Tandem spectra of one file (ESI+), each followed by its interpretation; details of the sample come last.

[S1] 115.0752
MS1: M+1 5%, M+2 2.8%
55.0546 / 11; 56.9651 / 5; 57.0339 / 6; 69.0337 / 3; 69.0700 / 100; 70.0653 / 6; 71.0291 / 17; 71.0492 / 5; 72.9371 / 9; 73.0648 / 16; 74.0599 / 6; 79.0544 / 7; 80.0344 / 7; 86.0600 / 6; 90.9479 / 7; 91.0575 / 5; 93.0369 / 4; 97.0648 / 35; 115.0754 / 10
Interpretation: C6H11O2+; most likely C6H10O2 as [M+H]+. No structure assigned. Class: Lactones. Estimated probability 0.98. RT 7 s. Collision energy 40.
Possible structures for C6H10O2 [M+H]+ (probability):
  8% 5-Hexanolide, CC1CCCC(=O)O1
  7% Caprolactone, O=C1CCCCCO1
  85% not listed
Peak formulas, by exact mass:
  m/z 55.0546 C4H7+ (C2H4O2 lost)
  m/z 57.0339 C3H5O+ (C3H6O lost)
  m/z 69.0700 C5H9+ (CH2O2 lost)
  m/z 71.0492 C4H7O+ (C2H4O lost)
  m/z 73.0648 C4H9O+ (C2H2O lost)
  m/z 79.0544 C6H7+ (2 H2O lost)
  m/z 97.0648 C6H9O+ (H2O lost)
  m/z 115.0754 precursor

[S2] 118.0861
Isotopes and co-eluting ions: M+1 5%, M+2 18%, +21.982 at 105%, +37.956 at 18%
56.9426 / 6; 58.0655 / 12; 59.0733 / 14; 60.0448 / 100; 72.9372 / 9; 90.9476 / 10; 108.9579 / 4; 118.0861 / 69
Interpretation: Composition C5H12NO2+; not identified further. Estimated probability 0.98. RT 23 s. Collision energy 40.
Peak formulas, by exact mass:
  m/z 58.0655 C3H8N+ (C2H4O2 lost)
  m/z 60.0448 C2H6NO+ (C3H6O lost)
  m/z 118.0861 precursor

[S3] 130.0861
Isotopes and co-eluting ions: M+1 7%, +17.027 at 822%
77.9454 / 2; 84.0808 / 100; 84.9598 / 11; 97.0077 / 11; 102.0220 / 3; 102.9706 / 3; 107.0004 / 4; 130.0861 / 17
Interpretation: C6H12NO2+; most likely C6H11NO2 as [M+H]+. No structure assigned. Class: Carboxylic acids and derivatives. Estimated probability 0.97. RT 39 s. Collision energy 40.
Possible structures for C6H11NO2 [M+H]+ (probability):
  37% Pipecolic acid, O=C(O)C1CCCCN1
  63% not listed
Peak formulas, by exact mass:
  m/z 84.0808 C5H10N+ (CH2O2 lost)
  m/z 130.0861 precursor

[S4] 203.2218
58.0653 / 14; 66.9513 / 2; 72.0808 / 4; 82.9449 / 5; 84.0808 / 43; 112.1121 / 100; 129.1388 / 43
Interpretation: C10H26N4, seen as [M+H]+. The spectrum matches Spermine, NCCCNCCCCNCCCN (MSI level 2). (Organic nitrogen compounds > Organonitrogen compounds). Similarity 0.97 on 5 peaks. RT 40 s. Collision energy 40.
Peak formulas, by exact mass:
  m/z 58.0653 C3H8N+
  m/z 72.0808 C4H10N+
  m/z 84.0808 C5H10N+
  m/z 129.1388 C7H17N2+ (piece *CCCCNCCCN)

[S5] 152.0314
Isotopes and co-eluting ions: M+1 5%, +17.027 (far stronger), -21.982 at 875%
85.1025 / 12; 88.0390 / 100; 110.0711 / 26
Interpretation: Composition C5H7NNaO3+; not identified further. Another ion of the same compound would help confirm this. Estimated probability 0.98. RT 44 s. Collision energy 40.
Peak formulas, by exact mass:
  m/z 88.0390 C3H6NO2+ (C2HNaO lost)

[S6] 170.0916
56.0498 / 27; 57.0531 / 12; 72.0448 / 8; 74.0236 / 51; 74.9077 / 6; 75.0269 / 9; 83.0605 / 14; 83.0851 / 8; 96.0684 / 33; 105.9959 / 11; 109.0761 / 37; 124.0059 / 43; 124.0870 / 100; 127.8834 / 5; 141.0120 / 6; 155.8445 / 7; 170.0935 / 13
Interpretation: C7H12N3O2+; most likely C7H11N3O2 as [M+H]+. No structure assigned. Class: Carboxylic acids and derivatives. Estimated probability 0.94. RT 47 s. Collision energy 40.
Possible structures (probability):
  26% 1-Methyl-L-histidine, Cn1cnc(CC(N)C(=O)O)c1 as [M+H]+
  13% 3-methylhistidine, C[n+]1c[nH]cc1CC(N)C(=O)O as [M+H]+
  12% 2-amino-3-(2-methylpyrazol-3-yl)propanoic acid, Cn1nccc1CC(N)C(=O)O as [M+H]+
  49% not listed
Peak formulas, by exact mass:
  m/z 56.0498 C3H6N+
  m/z 72.0448 C3H6NO+ (C4H6N2O lost)
  m/z 74.0236 C2H4NO2+ (C5H8N2 lost)
  m/z 83.0605 C4H7N2+ (C3H5NO2 lost)
  m/z 83.0851 C6H11+ (CHN3O2 lost)
  m/z 109.0761 C6H9N2+ (CH3NO2 lost)
  m/z 124.0870 C6H10N3+ (CH2O2 lost)
  m/z 170.0935 precursor

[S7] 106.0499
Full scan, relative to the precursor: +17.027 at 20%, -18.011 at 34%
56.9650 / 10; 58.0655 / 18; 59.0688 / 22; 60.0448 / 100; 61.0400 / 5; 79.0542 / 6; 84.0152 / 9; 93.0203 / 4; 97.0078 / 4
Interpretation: Composition C3H8NO3+; not identified further. Estimated probability 1.00. RT 48 s. Collision energy 40.
Possible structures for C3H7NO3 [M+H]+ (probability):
  10% SERINE, NC(CO)C(=O)O
  90% not listed
Peak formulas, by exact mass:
  m/z 60.0448 C2H6NO+ (CH2O2 lost)

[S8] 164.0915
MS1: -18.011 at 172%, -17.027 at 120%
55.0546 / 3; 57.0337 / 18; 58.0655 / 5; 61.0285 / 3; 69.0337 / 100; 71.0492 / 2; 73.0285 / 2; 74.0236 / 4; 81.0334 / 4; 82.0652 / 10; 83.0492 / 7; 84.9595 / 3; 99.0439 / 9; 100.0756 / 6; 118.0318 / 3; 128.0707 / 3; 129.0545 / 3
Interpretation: Composition C6H14NO4+; not identified further. Estimated probability 1.00. RT 49 s. Collision energy 40.
Peak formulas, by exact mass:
  m/z 57.0337 C3H5O+
  m/z 58.0655 C3H8N+
  m/z 69.0337 C4H5O+ (C2H9NO3 lost)
  m/z 74.0236 C2H4NO2+ (C4H10O2 lost)
  m/z 81.0334 C5H5O+ (CH9NO3 lost)
  m/z 82.0652 C5H8N+ (CH6O4 lost)
  m/z 83.0492 C5H7O+ (CH7NO3 lost)
  m/z 99.0439 C5H7O2+ (CH7NO2 lost)
  m/z 100.0756 C5H10NO+ (CH2O2 + H2O lost)

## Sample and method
Sample origin: Canis lupus familiaris
MS platform: Thermo Q Exactive Orbitrap
Sample: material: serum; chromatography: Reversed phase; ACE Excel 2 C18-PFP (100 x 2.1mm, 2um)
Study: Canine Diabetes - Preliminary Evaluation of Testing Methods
